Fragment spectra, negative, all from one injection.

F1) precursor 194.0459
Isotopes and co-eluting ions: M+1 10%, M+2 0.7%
107.0370 819 C6H5NO-•
108.0448 78 C6H6NO- loss of C3H2O3
148.0607 21
150.0551 999 C8H8NO2- loss of CO2
194.0448 280 precursor
Annotation?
Ion formula C9H8NO4-; adduct and structure open. Class: Benzene and substituted derivatives. (p = 1.00). It comes off at 7.1 min. Energy setting: 35.

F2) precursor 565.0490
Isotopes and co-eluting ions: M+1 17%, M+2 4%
78.9585 495 O3P-
96.9690 267 H2O4P-
111.0193 58 C4H3N2O2-
138.9793 42 C2H4O5P-
150.9792 38 C3H4O5P-
158.9244 124
192.9901 23 C5H6O6P-
211.0002 107 C5H8O7P-
241.0106 143 C6H10O8P-
272.9557 94
280.0212 53 C8H11NO8P-
305.0160 23 C9H10N2O8P-
320.9767 56 C6H11O11P2-
323.0269 999 C9H12N2O9P-
384.9825 97 C9H11N2O11P2-
402.9930 23 C9H13N2O12P2-
565.0452 666 precursor
What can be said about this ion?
[M-H]- of Uridine diphosphate glucose (C15H24N2O17P2); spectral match. O1C(CO)C(O)C(O)C(O)C1OP(=O)(O)OP(=O)(O)OCC1OC(n2ccc(O)nc2=O)C(O)C1O No standard was run, so an isomer is possible. It comes off at 7.1 min. Energy setting: 35.

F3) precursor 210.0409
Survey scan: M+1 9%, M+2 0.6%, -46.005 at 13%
63.9991 22
64.9030 21
76.0267 21
83.9400 21
94.0290 21
106.0294 35
108.0209 54
119.9230 24
123.0316 52
124.0396 999 C6H6NO2- loss of C3H2O3
125.0232 22
150.0187 112 C7H4NO3- loss of C2H4O2
166.0498 86 C8H8NO3- loss of CO2
168.0292 78 C7H6NO4- loss of C2H2O
192.0291 154 C9H6NO4- loss of H2O
210.0396 321 precursor
Best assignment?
Ion formula C9H8NO5-; adduct and structure open. Class: Benzene and substituted derivatives. (p = 1.00). It comes off at 7.1 min. Energy setting: 35.

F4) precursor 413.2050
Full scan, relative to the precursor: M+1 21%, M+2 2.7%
69.0627 55
74.0240 87 C2H4NO2-
118.0500 50 C4H8NO3-
127.0505 353 C5H7N2O2-
129.0424 61
145.0610 151 C5H9N2O3-
146.9230 63
214.1559 64
222.1236 103 C11H16N3O2-
223.1074 150 C11H15N2O3-
240.0487 53
240.1341 88 C11H18N3O3-
250.1554 106 C13H20N3O2-
276.1188 63 C10H18N3O6-
282.2174 83 C15H28N3O2-
310.0418 50
312.1546 91 C14H22N3O5-
325.1859 63 C15H25N4O4- loss of C3H4O3
334.1149 52
369.1761 999 C16H25N4O6- loss of C2H4O
376.9892 58
383.2276 149
413.2015 713 precursor
What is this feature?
C18H29N4O7-; most likely C18H30N4O7 as [M-H]-. No structure assigned. (p = 0.91). It comes off at 7.1 min. Energy setting: 35.

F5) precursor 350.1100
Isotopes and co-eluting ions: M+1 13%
87.0082 999 C3H3O3-
98.0603 163 C5H8NO-
129.0423 38
170.0448 176 C7H8NO4-
190.0962 44
227.8836 97
257.8945 96
275.9041 93
345.0233 40
Best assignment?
C13H20NO10-; most likely C13H21NO10 as [M-H]-. No structure assigned. (p = 0.95). It comes off at 7.1 min. Energy setting: 35.
Candidates for C13H21NO10 [M-H]-, with the chance of each: N-Acetyl-9-O-acetylneuraminic acid, CC(=O)NC1C(O)CC(O)(C(=O)O)OC1C(O)C(O)COC(C)=O (0.49); 7-O-Acetyl-N-acetylneuraminic acid, CC(=O)NC1C(O)CC(O)(C(=O)O)OC1C(OC(C)=O)C(O)CO (0.11); CC(=O)NC1C(OC(C)=O)CC(O)(C(=O)O)OC1C(O)C(O)CO (0.06); CC(=O)NC1C(O)CC(O)(C(=O)O)OC1C(O)C(CO)OC(C)=O (0.04); none of these (0.30)

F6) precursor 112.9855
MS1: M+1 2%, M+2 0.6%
54.0250 71
68.9952 999 CF3- loss of CO2
83.9007 71
112.9850 133 precursor
What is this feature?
Ion formula C2F3O2-; adduct and structure open. Class: Carboxylic acids and derivatives. (p = 0.93). It comes off at 7.1 min. Energy setting: 35.

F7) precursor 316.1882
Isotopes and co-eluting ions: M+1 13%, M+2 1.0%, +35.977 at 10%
69.0944 21
73.0402 25
87.9432 25
114.8531 22
115.0867 71 C5H11N2O-
122.9748 21
125.0711 67 C6H9N2O-
127.0869 44 C6H11N2O-
129.1025 106 C6H13N2O-
130.0865 833 C6H12NO2-
139.0862 30
143.1181 317 C7H15N2O-
155.0817 254 C7H11N2O2-
219.8443 101
242.0155 24
242.1862 349 C12H24N3O2- loss of C2H2O3
286.1757 999 C13H24N3O4- loss of CH2O
316.1859 223 precursor
Annotation?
C14H26N3O5-; most likely C14H27N3O5 as [M-H]-. No structure assigned. (p = 0.97). It comes off at 7.2 min. Energy setting: 35.

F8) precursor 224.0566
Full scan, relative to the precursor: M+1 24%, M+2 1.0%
93.0336 24
106.1327 24
107.0368 62
110.0240 34
122.0241 117 C6H4NO2-
123.0318 999 C6H5NO2-•
134.0240 28
138.0190 183 C6H4NO3- loss of C4H6O2
138.0555 38
143.8967 23
148.0394 171 C8H6NO2- loss of C2H4O3
150.0550 124 C8H8NO2- loss of C2H2O3
161.9073 27
165.0422 382 C8H7NO3-•
177.9025 113
179.9174 52
180.0655 387 C9H10NO3- loss of CO2
185.0940 25
194.0442 24
215.1820 28
224.0552 89 precursor
Best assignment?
C10H10NO5-; most likely C10H11NO5 as [M-H]-. No structure assigned. (p = 0.98). It comes off at 7.2 min. Energy setting: 35.
Candidates for C10H11NO5 [M-H]-, with the chance of each: 3-acetamido-4-hydroxy-5-methoxybenzoic acid, COc1cc(C(=O)O)cc(NC(C)=O)c1O (0.14); COc1c(O)cc(C(=O)O)cc1NC(C)=O (in silico) (0.07); COc1cc(O)c(C(=O)O)cc1NC(C)=O (in silico) (0.03); none of these (0.76)

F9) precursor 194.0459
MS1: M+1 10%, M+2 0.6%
107.0370 859 C6H5NO-•
108.0448 77 C6H6NO- loss of C3H2O3
150.0551 999 C8H8NO2- loss of CO2
194.0448 293 precursor
Best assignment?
Ion formula C9H8NO4-; adduct and structure open. (p = 1.00). It comes off at 7.2 min. Energy setting: 35.

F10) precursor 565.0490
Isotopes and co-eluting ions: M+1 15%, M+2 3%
78.9584 470 O3P-
96.9690 281 H2O4P-
111.0193 57 C4H3N2O2-
138.9794 33 C2H4O5P-
150.9791 31 C3H4O5P-
158.9245 124
176.9348 24
211.0003 103 C5H8O7P-
241.0107 142 C6H10O8P-
272.9557 83
280.0209 42 C8H11NO8P-
305.0163 30 C9H10N2O8P-
320.9762 62 C6H11O11P2-
323.0269 999 C9H12N2O9P-
384.9827 87 C9H11N2O11P2-
402.9931 22 C9H13N2O12P2-
565.0451 631 precursor
Which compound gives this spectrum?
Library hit: Uridine diphosphate glucose; C15H24N2O17P2; [M-H]-; C1(O)C(O)C(COP(=O)(O)OP(=O)(O)OC2OC(CO)C(O)C(O)C2O)OC1n1ccc(O)nc1=O. Regioisomers cannot be ruled out by MS2. It comes off at 7.2 min. Energy setting: 35.

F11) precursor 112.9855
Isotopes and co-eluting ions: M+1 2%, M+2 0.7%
68.9951 999 CF3- loss of CO2
83.1184 70
84.9901 198 CF3O- loss of CO
109.1017 79
112.9848 163 precursor
Identity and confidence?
Ion formula C2F3O2-; adduct and structure open. (p = 0.97). It comes off at 7.2 min. Energy setting: 35.

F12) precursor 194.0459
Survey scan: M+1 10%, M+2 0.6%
107.0370 899 C6H5NO-•
108.0448 75 C6H6NO- loss of C3H2O3
150.0552 999 C8H8NO2- loss of CO2
194.0449 285 precursor
Best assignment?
Ion formula C9H8NO4-; adduct and structure open. (p = 1.00). It comes off at 7.3 min. Energy setting: 35.

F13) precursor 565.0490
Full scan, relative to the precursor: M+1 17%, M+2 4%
78.9584 489 O3P-
96.9690 288 H2O4P-
111.0192 65 C4H3N2O2-
138.9794 36 C2H4O5P-
150.9794 39 C3H4O5P-
158.9244 139
211.0003 95 C5H8O7P-
241.0107 139 C6H10O8P-
272.9559 95
280.0211 64 C8H11NO8P-
305.0159 28 C9H10N2O8P-
320.9770 53 C6H11O11P2-
323.0269 999 C9H12N2O9P-
384.9819 81 C9H11N2O11P2-
402.9924 22 C9H13N2O12P2-
565.0450 709 precursor
What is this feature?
Putatively Uridine diphosphate glucose (C15H24N2O17P2, [M-H]-): O=c1nc(O)ccn1C1OC(COP(=O)(O)OP(=O)(O)OC2OC(CO)C(O)C(O)C2O)C(O)C1O Regioisomers cannot be ruled out by MS2. It comes off at 7.3 min. Energy setting: 35.

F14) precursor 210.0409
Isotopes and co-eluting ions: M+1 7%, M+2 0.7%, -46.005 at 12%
73.0892 21
86.9938 21
89.9249 43
106.0292 26
107.0370 27
108.0210 51
123.0316 71
124.0396 999 C6H6NO2- loss of C3H2O3
125.0235 29
150.0186 126 C7H4NO3- loss of C2H4O2
166.0498 112 C8H8NO3- loss of CO2
168.0292 71 C7H6NO4- loss of C2H2O
192.0293 162 C9H6NO4- loss of H2O
200.9705 22
210.0397 392 precursor
Which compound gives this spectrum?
Ion formula C9H8NO5-; adduct and structure open. (p = 1.00). It comes off at 7.3 min. Energy setting: 35.

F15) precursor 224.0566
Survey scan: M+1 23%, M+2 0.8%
107.0368 76
107.8930 21
122.0238 95 C6H4NO2-
123.0318 999 C6H5NO2-•
135.9980 21
138.0189 175 C6H4NO3- loss of C4H6O2
138.0551 27
148.0393 147 C8H6NO2- loss of C2H4O3
150.0549 82 C8H8NO2- loss of C2H2O3
161.9073 23
165.0422 359 C8H7NO3-•
177.9021 51
179.9176 36
180.0656 430 C9H10NO3- loss of CO2
181.1439 22
193.1566 21
224.0549 85 precursor
Which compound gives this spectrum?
C10H10NO5-; most likely C10H11NO5 as [M-H]-. No structure assigned. (p = 0.99). It comes off at 7.3 min. Energy setting: 35.
Candidates for C10H11NO5 [M-H]-, with the chance of each: 3-acetamido-4-hydroxy-5-methoxybenzoic acid, COc1cc(C(=O)O)cc(NC(C)=O)c1O (0.14); COc1c(O)cc(C(=O)O)cc1NC(C)=O (in silico) (0.07); COc1cc(O)c(C(=O)O)cc1NC(C)=O (in silico) (0.03); none of these (0.76)

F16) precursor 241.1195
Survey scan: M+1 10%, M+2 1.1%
55.0604 21
59.0527 20
74.0693 25
78.9585 121
82.0292 230 C4H4NO-
82.0655 23
84.0447 27
96.9689 31
104.9533 21
111.0321 21
112.0399 99 C5H6NO2-
126.0913 19
127.0505 50 C5H7N2O2-
130.0865 126 C6H12NO2-
141.1026 208 C7H13N2O-
150.9146 151
168.0894 34
169.0976 31
178.8226 19
197.1285 919 C10H17N2O2- loss of CO2
241.1183 999 precursor
Which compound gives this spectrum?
C11H17N2O4-; most likely C11H18N2O4 as [M-H]-. No structure assigned. (p = 0.97). It comes off at 7.3 min. Energy setting: 35.
Candidates for C11H18N2O4 [M-H]-, with the chance of each: Pyroglutamylleucine, CC(C)CC(NC(=O)C1CCC(=O)N1)C(=O)O (0.41); PyroglutamylIsoleucine, CCC(C)C(NC(=O)C1CCC(=O)N1)C(=O)O (0.28); 2-[(5-oxopyrrolidine-2-carbonyl)amino]hexanoic acid, CCCCC(NC(=O)C1CCC(=O)N1)C(=O)O (0.05); none of these (0.26)

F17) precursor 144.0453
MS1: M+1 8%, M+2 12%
58.9489 10
83.0496 10
104.9711 10
115.0420 10 C8H5N-•
116.0496 26 C8H6N- loss of CO
126.0338 16
144.0446 999 precursor
Annotation?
C9H6NO-; most likely C9H7NO as [M-H]-. No structure assigned. (p = 0.98). It comes off at 7.4 min. Energy setting: 35.
Candidates for C9H7NO [M-H]-, with the chance of each: Indole-3-carboxaldehyde, O=Cc1c[nH]c2ccccc12 (0.49); Indole-4-carboxaldehyde, O=Cc1cccc2[nH]ccc12 (0.04); 2H-isoindole-1-carbaldehyde, O=Cc1[nH]cc2ccccc12 (0.04); none of these (0.43)

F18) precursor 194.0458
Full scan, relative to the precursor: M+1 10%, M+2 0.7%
107.0370 859 C6H5NO-•
108.0448 76 C6H6NO- loss of C3H2O3
150.0552 999 C8H8NO2- loss of CO2
194.0449 290 precursor
Identity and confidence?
Ion formula C9H8NO4-; adduct and structure open. (p = 1.00). It comes off at 7.4 min. Energy setting: 35.

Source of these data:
Species: Homo sapiens
Mass spectrometer: Thermo Fusion Tribrid Orbitrap
Study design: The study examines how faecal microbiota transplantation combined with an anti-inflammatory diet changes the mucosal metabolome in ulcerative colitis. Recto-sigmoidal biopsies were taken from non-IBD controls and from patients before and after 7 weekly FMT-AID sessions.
Clinical group: ulcerative colitis
Treatment: before FMT-AID
Material: colon biopsy
Sample metadata: factor: Pre-FMT; sample source: Biopsy
Study: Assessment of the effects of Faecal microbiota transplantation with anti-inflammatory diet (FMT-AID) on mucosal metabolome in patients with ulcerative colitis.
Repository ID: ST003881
